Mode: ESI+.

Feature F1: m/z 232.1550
m/z 80.0501 (289)
m/z 84.0815 (242)
m/z 86.0970 (181)
m/z 87.0446 (1508) = C4H7O2+
m/z 100.1126 (7734) = C6H14N+
m/z 109.1015 (448) = C8H13+
m/z 126.1278 (207)
m/z 133.1013 (316)
m/z 145.0479 (223)
m/z 146.1176 (380) = C7H16NO2+ (loss of C4H6O2)
m/z 151.1119 (265)
m/z 152.0709 (232)
m/z 153.0739 (347)
m/z 154.1227 (2452) = C9H16NO+ (loss of C2H6O3)
m/z 168.1383 (336) = C10H18NO+ (loss of CH2O2 + H2O)
m/z 172.1333 (7925) = C9H18NO2+ (loss of C2H4O2)
m/z 186.1131 (217)
m/z 186.1490 (494) = C10H20NO2+ (loss of CH2O2)
m/z 196.1333 (659) = C11H18NO2+ (loss of 2 H2O)
m/z 214.1071 (235)
m/z 214.1437 (576) = C11H20NO3+ (loss of H2O)
m/z 232.1541 (10000) = C11H22NO4+ (precursor)
-> The ion is C11H22NO4+. May be an in-source fragment. Estimated probability 0.99. Retention time: 3.1 min.

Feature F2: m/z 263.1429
m/z 86.0970 (10000) = C5H12N+
m/z 104.0532 (271) = C4H10NS+
m/z 116.0709 (1930) = C5H10NO2+
m/z 120.0810 (1619) = C8H10N+
m/z 133.0319 (277) = C5H9O2S+
m/z 150.0584 (1382) = C5H12NO2S+
m/z 191.1068 (362)
m/z 193.9977 (338)
m/z 209.1174 (253)
m/z 263.1406 (1012) = C11H23N2O3S+ (precursor)
-> [M+H]+ of C11H22N2O3S. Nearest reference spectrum Leu-met, O=C(NC(CCSC)C(=O)O)C(N)CC(C)C; the fit is partial, so an isomer is as likely. Could also be H-Ile-Met-OH (CCC(C)C(N)C(=O)NC(CCSC)C(=O)O). Class: Carboxylic acids and derivatives. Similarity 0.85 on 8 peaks. Retention time: 3.5 min.

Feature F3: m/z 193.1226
m/z 79.0548 (252)
m/z 91.0547 (994) = C7H7+
m/z 105.0703 (1232) = C8H9+ (loss of C4H8O2)
m/z 107.0859 (872) = C8H11+ (loss of C4H6O2)
m/z 119.0858 (437) = C9H11+ (loss of C3H6O2)
m/z 121.1014 (267)
m/z 131.0857 (751) = C10H11+ (loss of C2H6O2)
m/z 133.1013 (10000) = C10H13+ (loss of C2H4O2)
m/z 147.0636 (605)
m/z 147.1168 (3281) = C11H15+ (loss of CH2O2)
m/z 151.1117 (244)
m/z 165.1274 (583) = C11H17O+ (loss of CO)
m/z 175.1117 (1158) = C12H15O+ (loss of H2O)
m/z 193.1223 (2247) = C12H17O2+ (precursor)
-> The ion is C12H17O2+. Estimated probability 1.00. Retention time: 3.6 min.

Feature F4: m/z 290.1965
m/z 84.0814 (504) = C5H10N+
m/z 86.0969 (446) = C5H12N+
m/z 95.0861 (461) = C7H11+
m/z 99.0446 (6587) = C5H7O2+
m/z 99.0809 (1025) = C6H11O+
m/z 100.0763 (588) = C5H10NO+
m/z 101.0601 (662) = C5H9O2+
m/z 112.0761 (422) = C6H10NO+
m/z 116.0710 (573) = C5H10NO2+
m/z 117.0549 (3848) = C5H9O3+
m/z 139.1119 (3169) = C9H15O+
m/z 140.0707 (1716) = C7H10NO2+
m/z 141.0550 (308) = C7H9O3+
m/z 142.1228 (1792) = C8H16NO+
m/z 147.0639 (313)
m/z 152.0707 (359) = C8H10NO2+
m/z 154.1223 (295) = C9H16NO+
m/z 158.0813 (2734) = C7H12NO3+
m/z 160.1332 (440) = C8H18NO2+
m/z 176.0919 (4131) = C7H14NO4+
m/z 212.1646 (1350) = C12H22NO2+ (loss of C2H6O3)
m/z 226.1061 (593)
m/z 230.1752 (1842) = C12H24NO3+ (loss of C2H4O2)
m/z 236.1650 (376) = C14H22NO2+ (loss of 3 H2O)
m/z 237.1485 (1111) = C14H21O3+ (loss of 2 H2O + NH3)
m/z 254.1751 (681) = C14H24NO3+ (loss of 2 H2O)
m/z 272.1858 (2166) = C14H26NO4+ (loss of H2O)
m/z 290.1964 (10000) = C14H28NO5+ (precursor)
-> The ion is C14H28NO5+. Estimated probability 0.95. Retention time: 3.7 min.

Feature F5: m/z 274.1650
m/z 84.0450 (1541) = C4H6NO+
m/z 86.0970 (376)
m/z 95.0860 (364)
m/z 98.0605 (371)
m/z 109.0651 (368)
m/z 110.0241 (386)
m/z 110.0604 (857) = C6H8NO+
m/z 114.0553 (346)
m/z 136.0757 (460) = C8H10NO+
m/z 147.1168 (328)
m/z 161.0961 (384)
m/z 175.1116 (533) = C12H15O+ (loss of CH9NO4)
m/z 182.1177 (332)
m/z 192.1384 (1807) = C12H18NO+ (loss of CH6O4)
m/z 193.1225 (344)
m/z 202.1226 (1996) = C13H16NO+ (loss of H8O4)
m/z 210.1109 (3462)
m/z 210.1487 (1793) = C12H20NO2+ (loss of CH2O2 + H2O)
m/z 220.1332 (7881) = C13H18NO2+ (loss of 3 H2O)
m/z 221.1171 (470) = C13H17O3+ (loss of 2 H2O + NH3)
m/z 228.1229 (380)
m/z 238.1438 (10000) = C13H20NO3+ (loss of 2 H2O)
m/z 239.1275 (356)
m/z 256.1161 (7886)
m/z 256.1546 (1307) = C13H22NO4+ (loss of H2O)
m/z 256.1906 (643)
m/z 257.1385 (511) = C13H21O5+ (loss of NH3)
m/z 274.1647 (7280) = C13H24NO5+ (precursor)
-> Likely formula C13H23NO5 ([M+H]+, ion C13H24NO5+). Estimated probability 0.97. Retention time: 3.4 min.
Chance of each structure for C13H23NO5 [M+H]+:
- NC(CCC(=O)O)C(=O)CCCCCCCC(=O)O (in silico) (0.15)
- not listed (0.85)

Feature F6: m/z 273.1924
m/z 84.0814 (530) = C5H10N+
m/z 86.0606 (159)
m/z 86.0970 (1108) = C5H12N+
m/z 100.0762 (1201) = C5H10NO+
m/z 101.0601 (264)
m/z 116.0710 (261)
m/z 129.1024 (141)
m/z 130.0865 (180)
m/z 132.1021 (280) = C6H14NO2+
m/z 142.0975 (622) = C6H12N3O+
m/z 160.1082 (6787) = C6H14N3O2+
m/z 167.1543 (447) = C10H19N2+
m/z 168.1384 (2244) = C10H18NO+
m/z 210.1609 (314) = C11H20N3O+ (loss of CH5NO2)
m/z 211.1442 (216)
m/z 213.1598 (957) = C11H21N2O2+ (loss of CH4N2O)
m/z 214.1438 (5288) = C11H20NO3+ (loss of CH5N3)
m/z 255.1745 (137)
m/z 256.1656 (552) = C12H22N3O3+ (loss of NH3)
m/z 273.1921 (10000) = C12H25N4O3+ (precursor)
-> Likely formula C12H24N4O3 ([M+H]+, ion C12H25N4O3+). Likely class: Carboxylic acids and derivatives. Estimated probability 0.97. Retention time: 3.1 min.
Chance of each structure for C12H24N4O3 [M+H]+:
- CCC(C)C(NC(=O)CCCCNC(=N)N)C(=O)O (in silico) (0.18)
- CC(C)CC(NC(=O)CCCCNC(=N)N)C(=O)O (in silico) (0.04)
- not listed (0.78)

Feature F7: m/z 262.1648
m/z 119.0858 (536) = C9H11+
m/z 121.1014 (10000) = C9H13+
m/z 135.1170 (300)
m/z 145.1012 (282)
m/z 149.0961 (273)
m/z 155.1067 (217)
m/z 163.1118 (2190) = C11H15O+ (loss of CH9NO4)
m/z 173.1174 (362)
m/z 181.1223 (2534) = C11H17O2+ (loss of CH7NO3)
m/z 191.1067 (3093) = C12H15O2+ (loss of H9NO3)
m/z 209.1173 (1641) = C12H17O3+ (loss of 2 H2O + NH3)
m/z 226.1437 (282)
m/z 227.1278 (5493) = C12H19O4+ (loss of H2O + NH3)
m/z 244.0974 (275)
m/z 244.1543 (930) = C12H22NO4+ (loss of H2O)
-> The ion is C12H24NO5+. Estimated probability 1.00. Retention time: 3.7 min.

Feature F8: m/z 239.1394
m/z 107.0607 (834) = C6H7N2+
m/z 175.1230 (3506) = C11H15N2+ (loss of CH2O2 + H2O)
m/z 221.1283 (10000) = C12H17N2O2+ (loss of H2O)
m/z 239.1391 (2456) = C12H19N2O3+ (precursor)
-> Likely formula C12H18N2O3 ([M+H]+, ion C12H19N2O3+). Likely class: Carboxylic acids and derivatives. Estimated probability 0.95. Retention time: 3.1 min.

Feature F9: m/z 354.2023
m/z 84.0814 (612) = C5H10N+
m/z 86.0970 (428) = C5H12N+
m/z 100.0764 (170)
m/z 110.0717 (421) = C5H8N3+
m/z 116.0710 (541) = C5H10NO2+
m/z 123.0555 (307) = C6H7N2O+
m/z 124.0394 (327) = C6H6NO2+
m/z 152.1070 (821) = C9H14NO+
m/z 158.0921 (173)
m/z 162.0552 (159)
m/z 168.0269 (254)
m/z 175.1197 (220)
m/z 180.1020 (213) = C10H14NO2+
m/z 182.0451 (314) = C8H8NO4+
m/z 221.1649 (552) = C13H21N2O+
m/z 241.0797 (177)
m/z 241.1159 (151)
m/z 265.1046 (690)
m/z 272.1747 (352)
m/z 275.1753 (250) = C16H23N2O2+ (loss of CH5NO3)
m/z 290.1867 (457) = C16H24N3O2+ (loss of CH2O2 + H2O)
m/z 293.1859 (348) = C16H25N2O3+ (loss of CH3NO2)
m/z 308.1968 (4875) = C16H26N3O3+ (loss of CH2O2)
m/z 310.2133 (217) = C16H28N3O3+ (loss of CO2)
m/z 318.1772 (200)
m/z 336.1411 (152)
m/z 336.1895 (417)
m/z 354.2029 (10000) = C17H28N3O5+ (precursor)
-> Likely formula C17H27N3O5 ([M+H]+, ion C17H28N3O5+). Likely class: Carboxylic acids and derivatives. Estimated probability 0.77. Retention time: 3.2 min.

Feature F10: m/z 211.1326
m/z 79.0548 (300) = C6H7+
m/z 81.0704 (609) = C6H9+
m/z 83.0497 (260) = C5H7O+
m/z 85.0653 (371) = C5H9O+
m/z 91.0547 (1021) = C7H7+
m/z 93.0703 (1165) = C7H9+
m/z 95.0496 (411) = C6H7O+
m/z 95.0859 (234) = C7H11+
m/z 105.0702 (1221) = C8H9+
m/z 107.0859 (661) = C8H11+
m/z 109.0651 (1067) = C7H9O+
m/z 109.1014 (303) = C8H13+
m/z 119.0857 (539) = C9H11+ (loss of C3H8O3)
m/z 121.1013 (208) = C9H13+ (loss of C3H6O3)
m/z 123.1170 (229) = C9H15+ (loss of C3H4O3)
m/z 127.0754 (245) = C7H11O2+ (loss of C5H8O)
m/z 131.0856 (764) = C10H11+ (loss of C2H8O3)
m/z 133.1012 (10000) = C10H13+ (loss of C2H6O3)
m/z 137.0598 (943) = C8H9O2+ (loss of C4H10O)
m/z 147.1168 (2484) = C11H15+ (loss of CH2O2 + H2O)
m/z 149.0960 (232) = C10H13O+ (loss of C2H6O2)
m/z 151.0761 (414) = C9H11O2+ (loss of C3H8O)
m/z 151.1117 (7412) = C10H15O+ (piece *C1CCC(=O)C1CC=CCC)
m/z 155.0702 (2061) = C8H11O3+ (piece *CC1C(=O)CCC1CC(=O)O)
m/z 165.1274 (579) = C11H17O+ (loss of CH2O2)
m/z 175.1117 (1312) = C12H15O+ (loss of 2 H2O)
m/z 193.1219 (3101) = C12H17O2+ (loss of H2O)
m/z 211.1316 (2360) = C12H19O3+ (precursor)
-> Jasmonic acid, C12H18O3, [M+H]+, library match (level 2). SMILES CCC=CCC1C(=O)CCC1CC(=O)O. Compound class: Lipids and lipid-like molecules / Fatty Acyls. Retention time: 3.8 min.

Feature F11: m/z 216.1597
m/z 81.0704 (345)
m/z 82.0658 (268)
m/z 84.0450 (376)
m/z 84.0814 (496) = C5H10N+
m/z 86.0606 (1746) = C4H8NO+
m/z 87.0447 (1002) = C4H7O2+
m/z 93.0703 (329)
m/z 95.0861 (489) = C7H11+
m/z 98.0606 (806) = C5H8NO+
m/z 107.0859 (282)
m/z 116.0710 (599) = C5H10NO2+
m/z 121.1016 (359)
m/z 124.0760 (755)
m/z 130.1228 (638) = C7H16NO+ (loss of C4H6O2)
m/z 135.1170 (618) = C10H15+ (loss of CH7NO3)
m/z 152.1435 (843) = C10H18N+ (loss of CH2O2 + H2O)
m/z 153.1274 (268)
m/z 162.1276 (393)
m/z 163.1119 (321)
m/z 168.0661 (350)
m/z 170.0816 (1256)
m/z 170.1178 (337)
m/z 170.1539 (563) = C10H20NO+ (loss of CH2O2)
m/z 180.1384 (2605) = C11H18NO+ (loss of 2 H2O)
m/z 198.0913 (399)
m/z 198.1115 (256)
m/z 198.1490 (10000) = C11H20NO2+ (loss of H2O)
m/z 216.1593 (7695) = C11H22NO3+ (precursor)
-> The ion is C11H22NO3+. Estimated probability 1.00. Retention time: 3.1 min.

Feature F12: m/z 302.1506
m/z 84.0814 (654)
m/z 86.0970 (1839)
m/z 112.0760 (774)
m/z 114.0553 (2164)
m/z 116.0709 (2570)
m/z 125.0712 (297)
m/z 130.0652 (1319)
m/z 130.0861 (415)
m/z 130.1230 (315)
m/z 132.0809 (2377) = C9H10N+
m/z 140.0707 (475)
m/z 143.1177 (442)
m/z 144.0809 (1786) = C10H10N+
m/z 159.0917 (10000) = C10H11N2+
m/z 161.0594 (296)
m/z 170.0600 (3001) = C11H8NO+
m/z 171.0760 (588)
m/z 172.0756 (752)
m/z 172.1120 (496)
m/z 221.0810 (360)
m/z 240.1952 (296)
m/z 257.1283 (681) = C15H17N2O2+ (loss of CH3NO)
m/z 266.1754 (445)
m/z 266.2114 (1422)
m/z 270.1240 (686)
m/z 284.1859 (314)
m/z 284.2218 (2591)
m/z 285.1234 (6935) = C16H17N2O3+ (loss of NH3)
-> Tentative: trp-pro (C16H19N3O3, [M+H]+), NC(Cc1c[nH]c2ccccc12)C(=O)N1CCCC1C(=O)O, or a close isomer. Class: Organic acids and derivatives > Carboxylic acids and derivatives. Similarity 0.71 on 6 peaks. Retention time: 3.6 min.

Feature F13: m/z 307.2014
m/z 84.0814 (1602) = C5H10N+
m/z 85.0654 (170) = C5H9O+
m/z 86.0970 (771) = C5H12N+
m/z 96.0449 (515) = C5H6NO+
m/z 100.0762 (419) = C5H10NO+
m/z 114.0553 (325) = C5H8NO2+
m/z 114.0917 (239) = C6H12NO+
m/z 116.0710 (1130) = C5H10NO2+
m/z 120.0810 (215) = C8H10N+
m/z 126.0916 (423) = C7H12NO+
m/z 128.1072 (186) = C7H14NO+
m/z 130.0865 (922) = C6H12NO2+
m/z 136.1122 (1598) = C9H14N+
m/z 161.1076 (395) = C10H13N2+
m/z 162.1112 (576)
m/z 170.0962 (175)
m/z 172.0971 (226) = C8H14NO3+
m/z 211.1522 (211)
m/z 212.1281 (169) = C11H18NO3+ (loss of C6H9N)
m/z 220.1701 (217) = C14H22NO+ (loss of C3H5NO2)
m/z 229.1628 (379)
m/z 243.1132 (290)
m/z 247.1734 (598)
m/z 253.1642 (222)
m/z 263.2120 (223) = C16H27N2O+ (loss of CO2)
m/z 265.1913 (430) = C15H25N2O2+ (loss of C2H2O)
m/z 289.1876 (240)
m/z 307.2007 (10000) = C17H27N2O3+ (precursor)
-> Best formula C17H26N2O3 as [M+H]+; not identified further. Retention time: 3.2 min.

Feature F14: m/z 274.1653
m/z 79.0549 (200)
m/z 80.0501 (218)
m/z 81.0705 (279)
m/z 84.0814 (283)
m/z 86.0606 (428) = C4H8NO+
m/z 86.0970 (282)
m/z 88.0399 (655) = C3H6NO2+
m/z 103.0547 (989) = C8H7+
m/z 105.0703 (217)
m/z 107.0497 (456) = C7H7O+
m/z 108.0448 (554) = C6H6NO+
m/z 126.0552 (1409) = C6H8NO2+
m/z 131.0493 (1039) = C9H7O+
m/z 164.1434 (301)
m/z 182.1177 (552) = C10H16NO2+ (loss of C3H8O3)
m/z 192.1384 (597) = C12H18NO+ (loss of CH6O4)
m/z 210.1489 (6763) = C12H20NO2+ (loss of CH2O2 + H2O)
m/z 228.1267 (762)
m/z 228.1595 (10000) = C12H22NO3+ (loss of CH2O2)
m/z 238.1439 (325)
m/z 256.1541 (690) = C13H22NO4+ (loss of H2O)
m/z 256.1907 (694)
m/z 274.1646 (4561) = C13H24NO5+ (precursor)
-> Likely formula C13H23NO5 ([M+H]+, ion C13H24NO5+). Estimated probability 0.96. Retention time: 3.2 min.

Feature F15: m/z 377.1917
m/z 81.0342 (220)
m/z 84.0450 (373)
m/z 84.0813 (408) = C5H10N+
m/z 86.0970 (1147) = C5H12N+
m/z 99.0446 (1111) = C5H7O2+
m/z 110.0718 (210)
m/z 116.0710 (457) = C5H10NO2+
m/z 117.0549 (2749) = C5H9O3+
m/z 130.0501 (400) = C5H8NO3+
m/z 130.0864 (219)
m/z 132.1021 (334)
m/z 154.0859 (211)
m/z 164.1073 (501) = C10H14NO+
m/z 188.0918 (1875) = C8H14NO4+
m/z 190.1075 (565) = C8H16NO4+
m/z 200.0919 (2169) = C9H14NO4+
m/z 200.1280 (547) = C10H18NO3+
m/z 202.1074 (1482) = C9H16NO4+
m/z 215.1391 (265)
m/z 218.1024 (10000) = C9H16NO5+
m/z 228.0869 (680) = C10H14NO5+
m/z 233.1495 (838) = C10H21N2O4+
m/z 245.1130 (697) = C10H17N2O5+
m/z 313.1757 (830) = C15H25N2O5+ (loss of CH2O2 + H2O)
m/z 323.1964 (1299)
m/z 331.1863 (1870) = C15H27N2O6+ (loss of CH2O2)
m/z 359.1818 (1489) = C16H27N2O7+ (loss of H2O)
m/z 377.1912 (5498) = C16H29N2O8+ (precursor)
-> Likely formula C16H28N2O8 ([M+H]+, ion C16H29N2O8+). Likely class: Carboxylic acids and derivatives. Estimated probability 0.97. Retention time: 3.0 min.

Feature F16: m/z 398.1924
m/z 110.0716 (457) = C5H8N3+
m/z 307.1650 (207)
m/z 316.1655 (1636) = C17H22N3O3+ (loss of CH6O4)
m/z 317.1494 (441) = C17H21N2O4+ (loss of CH7NO3)
m/z 318.1810 (241)
m/z 319.1653 (324) = C17H23N2O4+ (loss of CH5NO3)
m/z 325.1756 (153)
m/z 334.1760 (1860) = C17H24N3O4+ (loss of CH2O2 + H2O)
m/z 337.1757 (283) = C17H25N2O5+ (loss of CH3NO2)
m/z 352.1866 (7056) = C17H26N3O5+ (loss of CH2O2)
m/z 354.2025 (181)
m/z 380.1805 (258)
m/z 398.1917 (10000) = C18H28N3O7+ (precursor)
-> Tentative composition C18H28N3O7+. Estimated probability 0.64. Retention time: 3.2 min.

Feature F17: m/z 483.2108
m/z 84.0814 (579) = C5H10N+
m/z 86.0971 (651) = C5H12N+
m/z 116.0709 (1389) = C5H10NO2+
m/z 138.0914 (604) = C8H12NO+
m/z 180.1020 (8301) = C10H14NO2+
m/z 213.1237 (461) = C10H17N2O3+
m/z 241.1338 (2091) = C15H17N2O+
m/z 242.1178 (620) = C15H16NO2+
m/z 256.0966 (848) = C15H14NO3+
m/z 269.0592 (539)
m/z 284.1273 (701) = C17H18NO3+
m/z 293.1411 (497)
m/z 299.1399 (1068) = C17H19N2O3+
m/z 301.1546 (798) = C17H21N2O3+
m/z 312.1470 (579)
m/z 313.1545 (715) = C18H21N2O3+
m/z 314.1623 (1476) = C18H22N2O3+•
m/z 315.1701 (1003) = C18H23N2O3+
m/z 348.1844 (785)
m/z 361.1911 (1946) = C23H25N2O2+
m/z 387.1702 (792) = C24H23N2O3+ (loss of C2H8O4)
m/z 404.1733 (3848) = C24H24N2O4+•
m/z 405.1811 (1008) = C24H25N2O4+ (loss of C2H6O3)
m/z 406.1885 (828)
m/z 419.1967 (1910) = C25H27N2O4+ (loss of CH2O2 + H2O)
m/z 421.2123 (10000) = C25H29N2O4+ (loss of CH2O3)
m/z 447.1914 (2605) = C26H27N2O5+ (loss of 2 H2O)
m/z 465.2019 (8325) = C26H29N2O6+ (loss of H2O)
-> Likely formula C26H30N2O7 ([M+H]+, ion C26H31N2O7+). Estimated probability 0.91. Retention time: 3.5 min.

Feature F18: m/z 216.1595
m/z 79.0548 (303)
m/z 81.0705 (302)
m/z 82.0658 (282)
m/z 84.0449 (307)
m/z 84.0814 (215)
m/z 93.0703 (378)
m/z 95.0860 (334)
m/z 96.0813 (211)
m/z 107.0860 (280)
m/z 121.1015 (308)
m/z 135.1170 (411) = C10H15+ (loss of CH7NO3)
m/z 145.1012 (542) = C11H13+ (loss of H9NO3)
m/z 150.1155 (414)
m/z 152.1434 (580) = C10H18N+ (loss of CH2O2 + H2O)
m/z 160.1122 (336)
m/z 162.1277 (435) = C11H16N+ (loss of 3 H2O)
m/z 168.1015 (207)
m/z 170.1062 (315)
m/z 172.0606 (493)
m/z 180.1384 (9146) = C11H18NO+ (loss of 2 H2O)
m/z 198.1490 (10000) = C11H20NO2+ (loss of H2O)
m/z 216.1595 (2598) = C11H22NO3+ (precursor)
-> Likely formula C11H21NO3 ([M+H]+, ion C11H22NO3+). Estimated probability 0.90. Retention time: 3.7 min.

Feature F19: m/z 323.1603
m/z 84.0814 (1227) = C5H10N+
m/z 86.0970 (732) = C5H12N+
m/z 91.0549 (154) = C7H7+
m/z 108.0445 (166) = C6H6NO+
m/z 110.0717 (297)
m/z 114.0553 (211) = C5H8NO2+
m/z 116.0710 (600) = C5H10NO2+
m/z 119.0859 (164) = C9H11+
m/z 120.0811 (493) = C8H10N+
m/z 123.0555 (1254) = C6H7N2O+
m/z 130.0501 (262) = C5H8NO3+
m/z 130.0863 (411) = C6H12NO2+
m/z 131.0528 (660)
m/z 136.0758 (441) = C8H10NO+
m/z 154.0863 (432) = C8H12NO2+
m/z 162.0551 (1840) = C9H8NO2+
m/z 164.0706 (3044) = C9H10NO2+
m/z 166.0861 (184) = C9H12NO2+
m/z 182.0810 (261) = C9H12NO3+
m/z 192.0650 (235) = C10H10NO3+
m/z 193.1093 (326) = C11H15NO2+•
m/z 194.1539 (409) = C12H20NO+
m/z 207.0643 (209)
m/z 277.1201 (226)
m/z 277.1559 (1187) = C15H21N2O3+ (loss of CH2O2)
m/z 305.1495 (3049) = C16H21N2O4+ (loss of H2O)
m/z 305.1801 (168)
m/z 323.1609 (10000) = C16H23N2O5+ (precursor)
-> Tentative composition C16H23N2O5+. Estimated probability 0.74. Retention time: 3.2 min.

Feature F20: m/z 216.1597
m/z 79.0549 (279)
m/z 81.0705 (595) = C6H9+
m/z 82.0657 (503) = C5H8N+
m/z 84.0450 (884) = C4H6NO+
m/z 84.0814 (317)
m/z 85.0654 (644) = C5H9O+
m/z 93.0703 (450) = C7H9+
m/z 95.0860 (526) = C7H11+
m/z 98.0604 (380)
m/z 107.0859 (403) = C8H11+
m/z 121.1014 (580) = C9H13+ (loss of C2H9NO3)
m/z 125.0963 (579) = C8H13O+ (loss of C3H9NO2)
m/z 135.1169 (1075) = C10H15+ (loss of CH7NO3)
m/z 145.1012 (403) = C11H13+ (loss of H9NO3)
m/z 152.1434 (1080) = C10H18N+ (loss of CH2O2 + H2O)
m/z 153.1274 (1036) = C10H17O+ (loss of CH5NO2)
m/z 156.0808 (436)
m/z 156.1384 (565) = C9H18NO+ (loss of C2H4O2)
m/z 162.1277 (742) = C11H16N+ (loss of 3 H2O)
m/z 163.1117 (668) = C11H15O+ (loss of 2 H2O + NH3)
m/z 170.0965 (475)
m/z 170.1539 (802) = C10H20NO+ (loss of CH2O2)
m/z 172.1119 (270)
m/z 174.0913 (507)
m/z 180.1383 (3813) = C11H18NO+ (loss of 2 H2O)
m/z 181.1222 (306)
m/z 198.1489 (10000) = C11H20NO2+ (loss of H2O)
m/z 216.1594 (7471) = C11H22NO3+ (precursor)
-> Likely formula C11H21NO3 ([M+H]+, ion C11H22NO3+). Estimated probability 0.91. Retention time: 3.2 min.

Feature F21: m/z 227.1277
m/z 119.0857 (588) = C9H11+
m/z 121.1012 (10000) = C9H13+
m/z 131.0854 (298)
m/z 135.1167 (475) = C10H15+ (loss of C2H4O4)
m/z 145.1010 (464) = C11H13+ (loss of CH6O4)
m/z 149.0959 (614) = C10H13O+ (loss of C2H6O3)
m/z 163.1115 (2452) = C11H15O+ (loss of CH2O2 + H2O)
m/z 167.1064 (327)
m/z 181.1220 (1443) = C11H17O2+ (loss of CH2O2)
m/z 191.1064 (2347) = C12H15O2+ (loss of 2 H2O)
m/z 209.1169 (684) = C12H17O3+ (loss of H2O)
m/z 227.1273 (1107) = C12H19O4+ (precursor)
-> The ion is C12H19O4+. Estimated probability 1.00. Retention time: 3.7 min.

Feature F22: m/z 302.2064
m/z 75.0559 (1097) = C2H7N2O+
m/z 86.0606 (217)
m/z 86.0970 (3970) = C5H12N+
m/z 112.0760 (345)
m/z 132.1020 (994) = C6H14NO2+
m/z 143.1179 (10000) = C7H15N2O+
m/z 163.1117 (222)
m/z 171.1127 (1985) = C8H15N2O2+
m/z 256.1906 (251)
m/z 284.2218 (310)
-> Likely formula C14H27N3O4 ([M+H]+, ion C14H28N3O4+). Estimated probability 0.97. Retention time: 3.7 min.
Chance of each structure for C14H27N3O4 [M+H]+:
- Gly-Ile-Ile, CCC(C)C(NC(=O)C(NC(=O)CN)C(C)CC)C(=O)O (0.17)
- Gly-Leu-Ile, CCC(C)C(NC(=O)C(CC(C)C)NC(=O)CN)C(=O)O (0.05)
- Gly-Ile-Leu, CCC(C)C(NC(=O)CN)C(=O)NC(CC(C)C)C(=O)O (0.04)
- not listed (0.74)

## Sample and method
Sample origin: Mus musculus
Instrument: Q Exactive
Preparation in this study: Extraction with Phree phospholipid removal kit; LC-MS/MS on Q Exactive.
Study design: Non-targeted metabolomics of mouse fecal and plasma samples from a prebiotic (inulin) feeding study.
Extract: Phree phospholipid removal kit
Material: feces
Treatment: inulin prebiotic
Dataset: Plasma and Fecal Samples
Tags: metabolomics, plasma
